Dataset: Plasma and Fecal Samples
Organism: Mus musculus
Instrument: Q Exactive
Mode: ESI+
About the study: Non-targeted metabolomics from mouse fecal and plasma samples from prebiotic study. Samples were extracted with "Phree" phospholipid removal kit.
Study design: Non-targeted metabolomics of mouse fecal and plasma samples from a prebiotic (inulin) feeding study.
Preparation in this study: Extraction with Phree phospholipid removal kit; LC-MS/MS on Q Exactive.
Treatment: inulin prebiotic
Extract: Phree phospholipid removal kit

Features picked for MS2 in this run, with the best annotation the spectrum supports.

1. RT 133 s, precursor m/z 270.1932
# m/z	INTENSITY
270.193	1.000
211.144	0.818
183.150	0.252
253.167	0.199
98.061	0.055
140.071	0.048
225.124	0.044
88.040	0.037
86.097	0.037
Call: Peaks explained: 253.167 C12H21N4O2+, 211.144 C11H19N2O2+, 183.150 C10H19N2O+, 140.071 C7H10NO2+, 98.061 C5H8NO+, 88.040 C3H6NO2+. C12H24N5O2+; most likely C12H23N5O2 as [M+H]+. No structure assigned.
Structure candidates for C12H23N5O2 [M+H]+, most likely first: 42% cyclo(L-Leu-Arg), CC(C)CC1NC(=O)C(CCCNC(=N)N)NC1=O | 8% CCC(C)C1NC(=O)C(CCCNC(=N)N)NC1=O (in silico) | 50% other

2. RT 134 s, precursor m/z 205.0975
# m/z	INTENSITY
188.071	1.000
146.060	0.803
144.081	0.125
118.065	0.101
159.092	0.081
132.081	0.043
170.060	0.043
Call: Fragments: 188.071 C11H10NO2+, 146.060 C9H8NO+. Neutral formula C11H12N2O2 ([M+H]+); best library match Tryptophan, SMILES NC(Cc1c[nH]c2ccccc12)C(=O)O. Ambiguous: O=C(O)CNCc1c[nH]c2ccccc12 fits too.

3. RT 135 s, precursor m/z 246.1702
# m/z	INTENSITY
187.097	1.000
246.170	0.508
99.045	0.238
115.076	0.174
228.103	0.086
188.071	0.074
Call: Fragment formulas: 187.097 C9H15O4+, 115.076 C6H11O2+, 99.045 C5H7O2+. Best ion formula, uncertain: C12H24NO4+. Class: Organonitrogen compounds.

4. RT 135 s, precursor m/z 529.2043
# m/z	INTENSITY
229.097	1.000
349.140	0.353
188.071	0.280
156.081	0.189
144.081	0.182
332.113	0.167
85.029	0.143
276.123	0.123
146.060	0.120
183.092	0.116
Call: Assigned ions: 349.140 C17H21N2O6+, 332.113 C17H18NO6+, 229.097 C13H13N2O2+, 188.071 C11H10NO2+, 156.081 C11H10N+, 144.081 C10H10N+. C23H33N2O12+; most likely C23H32N2O12 as [M+H]+. No structure assigned.

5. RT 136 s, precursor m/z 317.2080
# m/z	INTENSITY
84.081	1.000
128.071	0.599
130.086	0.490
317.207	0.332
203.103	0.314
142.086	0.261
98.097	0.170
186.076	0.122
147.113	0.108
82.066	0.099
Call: Fragment formulas: 203.103 C8H15N2O4+, 130.086 C6H12NO2+, 128.071 C6H10NO2+, 84.081 C5H10N+. C15H29N2O5+; most likely C15H28N2O5 as [M+H]+. No structure assigned. Class: Carboxylic acids and derivatives.

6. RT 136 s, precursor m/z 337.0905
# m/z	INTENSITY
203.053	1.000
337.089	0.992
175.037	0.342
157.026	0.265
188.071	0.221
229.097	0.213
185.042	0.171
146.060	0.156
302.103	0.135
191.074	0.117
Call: Main product ions: 203.053 C6H12NaO6+, 185.042 C6H10NaO5+, 175.037 C8H8NaO3+, 157.026 C8H6NaO2+. C14H18NaO8+; most likely C14H18O8 as [M+Na]+. No structure assigned. Class: Organooxygen compounds.
Structure candidates for C14H18O8 [M+Na]+, most likely first: 44% Mandelic acid O-Glucopyranoside, O=C(O)C(OC1OC(CO)C(O)C(O)C1O)c1ccccc1 | 56% other

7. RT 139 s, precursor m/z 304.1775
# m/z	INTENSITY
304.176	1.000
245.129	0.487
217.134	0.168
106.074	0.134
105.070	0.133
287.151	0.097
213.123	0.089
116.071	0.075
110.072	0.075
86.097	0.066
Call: Best ion formula, uncertain: C15H22N5O2+.
Structure candidates for C15H21N5O2 [M+H]+, most likely first: 39% N=C(N)NCCCC1NC(=O)C(Cc2ccccc2)NC1=O | 61% other

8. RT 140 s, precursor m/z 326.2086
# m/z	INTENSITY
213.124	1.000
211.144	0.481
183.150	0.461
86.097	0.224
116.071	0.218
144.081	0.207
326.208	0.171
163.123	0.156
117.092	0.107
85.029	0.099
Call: Assigned ions: 213.124 C10H17N2O3+, 211.144 C11H19N2O2+, 183.150 C10H19N2O+, 86.097 C5H12N+. C16H28N3O4+; most likely C16H27N3O4 as [M+H]+. No structure assigned. Class: Polypeptides.
Structure candidates for C16H27N3O4 [M+H]+, most likely first: 23% Ile-Pro-Pro, CCC(C)C(N)C(=O)N1CCCC1C(=O)N1CCCC1C(=O)O | 21% Leu-Pro-Pro, CC(C)CC(N)C(=O)N1CCCC1C(=O)N1CCCC1C(=O)O | 56% other

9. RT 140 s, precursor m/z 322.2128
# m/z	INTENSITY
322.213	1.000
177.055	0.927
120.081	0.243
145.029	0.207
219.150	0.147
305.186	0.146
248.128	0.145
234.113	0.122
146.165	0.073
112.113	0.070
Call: Main product ions: 305.186 C17H25N2O3+, 248.128 C14H18NO3+, 219.150 C13H19N2O+, 177.055 C10H9O3+, 145.029 C9H5O2+, 120.081 C8H10N+. C17H28N3O3+; most likely C17H27N3O3 as [M+H]+. No structure assigned.
Structure candidates for C17H27N3O3 [M+H]+, most likely first: 24% COc1cc(C=CC(=O)NCCCCNCCCN)ccc1O | 5% COc1cc(C=CC(=O)NCCCNCCCCN)ccc1O (in silico) | 71% other

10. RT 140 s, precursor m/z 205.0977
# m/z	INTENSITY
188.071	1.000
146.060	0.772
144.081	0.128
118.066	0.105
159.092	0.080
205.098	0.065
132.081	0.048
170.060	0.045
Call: Assigned ions: 188.071 C11H10NO2+, 146.060 C9H8NO+. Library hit: Tryptophan; C11H12N2O2; [M+H]+; NC(Cc1c[nH]c2ccccc12)C(=O)O. Ambiguous: O=C(O)CNCc1c[nH]c2ccccc12 fits too. Compound class: Organoheterocyclic compounds / Indoles and derivatives.

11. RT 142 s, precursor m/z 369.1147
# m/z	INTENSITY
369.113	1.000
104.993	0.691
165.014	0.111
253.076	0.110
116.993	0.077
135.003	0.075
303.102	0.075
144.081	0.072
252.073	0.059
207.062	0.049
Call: Unknown.

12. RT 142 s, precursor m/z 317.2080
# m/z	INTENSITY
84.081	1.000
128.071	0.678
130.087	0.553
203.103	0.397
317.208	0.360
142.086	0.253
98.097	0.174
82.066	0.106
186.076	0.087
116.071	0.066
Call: Main product ions: 203.103 C8H15N2O4+, 142.086 C7H12NO2+, 130.087 C6H12NO2+, 128.071 C6H10NO2+, 98.097 C6H12N+, 84.081 C5H10N+. C15H29N2O5+; most likely C15H28N2O5 as [M+H]+. No structure assigned. Class: Carboxylic acids and derivatives.

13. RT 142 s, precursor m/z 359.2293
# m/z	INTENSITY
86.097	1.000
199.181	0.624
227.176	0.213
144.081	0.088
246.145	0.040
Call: Main product ions: 246.145 C10H20N3O4+, 227.176 C12H23N2O2+, 199.181 C11H23N2O+, 144.081 C10H10N+, 86.097 C5H12N+. C16H31N4O5+; most likely C16H30N4O5 as [M+H]+. No structure assigned.

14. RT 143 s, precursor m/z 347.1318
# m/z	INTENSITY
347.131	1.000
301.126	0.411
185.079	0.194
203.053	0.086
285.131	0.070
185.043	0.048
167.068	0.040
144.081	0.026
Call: Assigned ions: 301.126 C12H22NaO7+, 203.053 C6H12NaO6+, 185.079 C7H14NaO4+. C13H24NaO9+; most likely C13H24O9 as [M+Na]+. No structure assigned.
Structure candidates for C13H24O9 [M+Na]+, most likely first: 11% O=C(O)C(O)CCCCCOC1OC(CO)C(O)C(O)C1O (in silico) | 89% other

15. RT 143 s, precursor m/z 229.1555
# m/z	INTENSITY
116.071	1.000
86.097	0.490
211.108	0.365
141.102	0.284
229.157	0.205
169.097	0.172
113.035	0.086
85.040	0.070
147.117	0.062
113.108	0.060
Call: Main product ions: 141.102 C7H13N2O+, 116.071 C5H10NO2+, 86.097 C5H12N+. C11H21N2O3+; most likely C11H20N2O3 as [M+H]+. No structure assigned.

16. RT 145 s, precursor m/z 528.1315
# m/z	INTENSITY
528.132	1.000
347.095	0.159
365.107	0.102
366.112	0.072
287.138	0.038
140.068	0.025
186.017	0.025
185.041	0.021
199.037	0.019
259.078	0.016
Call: No annotation.

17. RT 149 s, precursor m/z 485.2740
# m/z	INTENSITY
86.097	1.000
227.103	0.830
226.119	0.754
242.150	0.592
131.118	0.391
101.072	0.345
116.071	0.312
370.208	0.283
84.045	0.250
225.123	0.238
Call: Main product ions: 242.150 C11H20N3O3+, 227.103 C10H15N2O4+, 226.119 C10H16N3O3+, 131.118 C6H15N2O+, 101.072 C4H9N2O+, 86.097 C5H12N+. C21H37N6O7+; most likely C21H36N6O7 as [M+H]+. No structure assigned. Class: Polypeptides.

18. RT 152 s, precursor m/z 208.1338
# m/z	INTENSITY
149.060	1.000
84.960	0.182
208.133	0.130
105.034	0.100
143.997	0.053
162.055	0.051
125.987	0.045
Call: Assigned ions: 149.060 C9H9O2+, 105.034 C7H5O+. Composition C12H18NO2+; not identified further.

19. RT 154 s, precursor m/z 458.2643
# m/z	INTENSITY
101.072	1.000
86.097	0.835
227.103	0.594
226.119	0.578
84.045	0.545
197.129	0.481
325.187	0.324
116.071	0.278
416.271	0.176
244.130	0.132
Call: Fragment formulas: 227.103 C10H15N2O4+, 226.119 C10H16N3O3+, 197.129 C10H17N2O2+, 101.072 C4H9N2O+, 86.097 C5H12N+, 84.045 C4H6NO+. C20H36N5O7+; most likely C20H35N5O7 as [M+H]+. No structure assigned.
Structure candidates for C20H35N5O7 [M+H]+, most likely first: 7% CC(C)CC(N)C(=O)NC(C(=O)NC(CCC(N)=O)C(=O)N1CCCC1C(=O)O)C(C)O (in silico) | 4% CCC(C)C(N)C(=O)NC(C(=O)NC(CCC(N)=O)C(=O)N1CCCC1C(=O)O)C(C)O (in silico) | 89% other

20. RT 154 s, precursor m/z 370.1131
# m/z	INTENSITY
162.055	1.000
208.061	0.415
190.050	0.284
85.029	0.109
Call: Assigned ions: 208.061 C10H10NO4+, 190.050 C10H8NO3+, 162.055 C9H8NO2+. Composition C16H20NO9+; not identified further.

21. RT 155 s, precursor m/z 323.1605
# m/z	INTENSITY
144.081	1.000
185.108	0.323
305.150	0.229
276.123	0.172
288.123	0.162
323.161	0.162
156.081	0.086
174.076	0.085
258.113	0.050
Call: Peaks explained: 185.108 C12H13N2+, 144.081 C10H10N+. C16H23N2O5+; most likely C16H22N2O5 as [M+H]+. No structure assigned.
Structure candidates for C16H22N2O5 [M+H]+, most likely first: 7% OCC1OC(O)C(NCCc2c[nH]c3ccccc23)C(O)C1O (in silico) | 6% NCCc1cn(C2OC(CO)C(O)C(O)C2O)c2ccccc12 | 3% OCC1OC(NCCc2c[nH]c3ccccc23)C(O)C(O)C1O (in silico) | 84% other

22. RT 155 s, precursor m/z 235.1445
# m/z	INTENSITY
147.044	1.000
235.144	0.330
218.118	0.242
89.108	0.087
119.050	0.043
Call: The precursor loses H3N (ammonia) to 218.118, C9H6O2 (a coumaroyl unit) to 89.108. Characteristic ions: 147.044 coumaroyl acylium. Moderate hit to Coumaroyl putrescin, NCCCCNC(=O)C=Cc1ccc(O)cc1; C13H18N2O2 as [M+H]+. The formula is firmer than the structure.

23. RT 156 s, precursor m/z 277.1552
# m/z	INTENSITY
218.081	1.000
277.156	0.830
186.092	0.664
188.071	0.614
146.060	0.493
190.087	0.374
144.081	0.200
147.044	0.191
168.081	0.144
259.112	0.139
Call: Assigned ions: 218.081 C12H12NO3+, 186.092 C12H12NO+. Best ion formula, uncertain: C15H21N2O3+.

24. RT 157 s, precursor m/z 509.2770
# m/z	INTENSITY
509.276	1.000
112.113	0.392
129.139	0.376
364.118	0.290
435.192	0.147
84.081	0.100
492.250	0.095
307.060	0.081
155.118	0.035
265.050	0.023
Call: Assigned ions: 364.118 C21H18NO5+, 129.139 C7H17N2+, 112.113 C7H14N+. C28H37N4O5+; most likely C28H36N4O5 as [M+H]+. No structure assigned.

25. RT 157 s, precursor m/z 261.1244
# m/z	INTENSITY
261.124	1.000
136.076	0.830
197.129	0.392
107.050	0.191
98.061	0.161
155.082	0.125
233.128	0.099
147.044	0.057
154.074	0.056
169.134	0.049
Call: Main product ions: 136.076 C8H10NO+, 107.050 C7H7O+. Tentative: cyclo(tyrosyl-prolyl) (C14H16N2O3, [M+H]+), c1cc(CC2N=C(O)C3CCCN3C2=O)ccc1O, or a close isomer. (Organic acids and derivatives > Carboxylic acids and derivatives)

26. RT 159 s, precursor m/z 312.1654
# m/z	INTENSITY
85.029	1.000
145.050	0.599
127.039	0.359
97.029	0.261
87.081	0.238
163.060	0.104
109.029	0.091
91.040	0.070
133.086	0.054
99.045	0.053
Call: Assigned ions: 163.060 C6H11O5+, 145.050 C6H9O4+, 127.039 C6H7O3+, 97.029 C5H5O2+, 87.081 C5H11O+, 85.029 C4H5O2+. C12H26NO8+; most likely C12H22O8 as [M+NH4]+. No structure assigned.

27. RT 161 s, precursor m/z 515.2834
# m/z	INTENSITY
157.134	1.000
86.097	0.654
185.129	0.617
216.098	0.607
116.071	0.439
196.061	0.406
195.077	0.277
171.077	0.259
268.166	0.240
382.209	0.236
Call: Peaks explained: 216.098 C8H14N3O4+, 196.061 C9H10NO4+, 185.129 C9H17N2O2+, 157.134 C8H17N2O+, 116.071 C5H10NO2+, 86.097 C5H12N+. C22H39N6O8+; most likely C22H38N6O8 as [M+H]+. No structure assigned. Class: Polypeptides.
Structure candidates for C22H38N6O8 [M+H]+, most likely first: 17% CC(C)CC(NC(=O)C(C)N)C(=O)NC(C(=O)NC(CC(N)=O)C(=O)N1CCCC1C(=O)O)C(C)O (in silico) | 83% other

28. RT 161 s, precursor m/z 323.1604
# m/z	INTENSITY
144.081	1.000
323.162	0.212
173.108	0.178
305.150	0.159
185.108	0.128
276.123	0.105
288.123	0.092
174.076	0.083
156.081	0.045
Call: Fragments: 305.150 C16H21N2O4+, 288.123 C16H18NO4+, 276.123 C15H18NO4+, 185.108 C12H13N2+, 173.108 C11H13N2+, 144.081 C10H10N+. C16H23N2O5+; most likely C16H22N2O5 as [M+H]+. No structure assigned.
Structure candidates for C16H22N2O5 [M+H]+, most likely first: 7% OCC1OC(O)C(NCCc2c[nH]c3ccccc23)C(O)C1O (in silico) | 6% NCCc1cn(C2OC(CO)C(O)C(O)C2O)c2ccccc12 | 3% OCC1OC(NCCc2c[nH]c3ccccc23)C(O)C(O)C1O (in silico) | 84% other

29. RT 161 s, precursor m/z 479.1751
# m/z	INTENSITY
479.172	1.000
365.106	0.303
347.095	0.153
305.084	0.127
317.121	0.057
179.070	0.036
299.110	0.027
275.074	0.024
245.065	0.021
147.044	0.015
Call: Peaks explained: 365.106 C12H22NaO11+, 347.095 C12H20NaO10+, 305.084 C10H18NaO9+. C18H32NaO13+; most likely C18H32O13 as [M+Na]+. No structure assigned.
Structure candidates for C18H32O13 [M+Na]+, most likely first: 9% CC(C)CC(OC1OC(COC2OC(CO)C(O)C(O)C2O)C(O)C(O)C1O)C(=O)O (in silico) | 4% CC1OC(OC2C(O)C(CO)OC(O)C2OC2OC(CO)C(O)C(O)C2O)CCC1O | 87% other

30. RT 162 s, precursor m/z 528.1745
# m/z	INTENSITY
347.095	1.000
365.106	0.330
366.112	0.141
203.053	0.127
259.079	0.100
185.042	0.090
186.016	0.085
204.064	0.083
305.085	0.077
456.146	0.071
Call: Not annotated.

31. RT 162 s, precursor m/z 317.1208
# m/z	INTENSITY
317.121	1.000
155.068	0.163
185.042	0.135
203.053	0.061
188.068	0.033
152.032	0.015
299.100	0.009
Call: Fragment formulas: 203.053 C6H12NaO6+, 185.042 C6H10NaO5+, 155.068 C6H12NaO3+. C12H22NaO8+; most likely C12H22O8 as [M+Na]+. No structure assigned.

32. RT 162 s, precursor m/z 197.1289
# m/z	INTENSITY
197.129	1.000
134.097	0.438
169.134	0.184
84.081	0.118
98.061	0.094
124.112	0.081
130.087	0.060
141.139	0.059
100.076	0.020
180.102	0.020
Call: Peaks explained: 169.134 C9H17N2O+, 134.097 C9H12N+. Composition C10H17N2O2+; not identified further. Class: Carboxylic acids and derivatives. May be an in-source fragment.

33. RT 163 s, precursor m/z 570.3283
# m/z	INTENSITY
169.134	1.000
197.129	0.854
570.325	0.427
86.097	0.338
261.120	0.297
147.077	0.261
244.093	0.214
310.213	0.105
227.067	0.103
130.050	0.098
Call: Assigned ions: 197.129 C10H17N2O2+, 169.134 C9H17N2O+. C25H44N7O8+; most likely C25H43N7O8 as [M+H]+. No structure assigned. Class: Polypeptides.

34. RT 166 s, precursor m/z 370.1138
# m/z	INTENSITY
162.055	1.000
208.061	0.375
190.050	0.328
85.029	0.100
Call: Assigned ions: 208.061 C10H10NO4+, 162.055 C9H8NO2+. Composition C16H20NO9+; not identified further. Class: Indoles and derivatives.

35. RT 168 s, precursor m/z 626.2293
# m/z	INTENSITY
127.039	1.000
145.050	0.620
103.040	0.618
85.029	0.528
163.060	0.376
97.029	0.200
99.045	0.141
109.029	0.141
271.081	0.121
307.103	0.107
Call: Fragment formulas: 145.050 C6H9O4+, 127.039 C6H7O3+. Composition C25H40NO17+; not identified further. Class: Saccharolipids.

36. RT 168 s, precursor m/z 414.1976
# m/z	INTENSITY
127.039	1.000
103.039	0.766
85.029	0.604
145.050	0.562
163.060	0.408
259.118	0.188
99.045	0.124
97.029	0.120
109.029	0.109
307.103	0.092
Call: Assigned ions: 127.039 C6H7O3+, 103.039 C4H7O3+. C16H32NO11+; most likely C16H28O11 as [M+NH4]+. No structure assigned.

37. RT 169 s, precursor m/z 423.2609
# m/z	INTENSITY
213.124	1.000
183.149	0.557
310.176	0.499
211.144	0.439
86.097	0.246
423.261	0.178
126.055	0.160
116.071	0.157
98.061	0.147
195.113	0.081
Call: Fragments: 310.176 C15H24N3O4+, 213.124 C10H17N2O3+, 183.149 C10H19N2O+. C21H35N4O5+; most likely C21H34N4O5 as [M+H]+. No structure assigned. Class: Polypeptides.
Structure candidates for C21H34N4O5 [M+H]+, most likely first: 12% CC(C)CC(N)C(=O)N1CCCC1C(=O)N1CCCC1C(=O)N1CCCC1C(=O)O (in silico) | 9% CCC(C)C(N)C(=O)N1CCCC1C(=O)N1CCCC1C(=O)N1CCCC1C(=O)O (in silico) | 79% other

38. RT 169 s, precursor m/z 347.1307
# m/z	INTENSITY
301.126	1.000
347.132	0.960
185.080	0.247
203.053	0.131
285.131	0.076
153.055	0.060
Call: C13H24NaO9+; most likely C13H24O9 as [M+Na]+. No structure assigned.
Structure candidates for C13H24O9 [M+Na]+, most likely first: 11% O=C(O)C(O)CCCCCOC1OC(CO)C(O)C(O)C1O (in silico) | 89% other
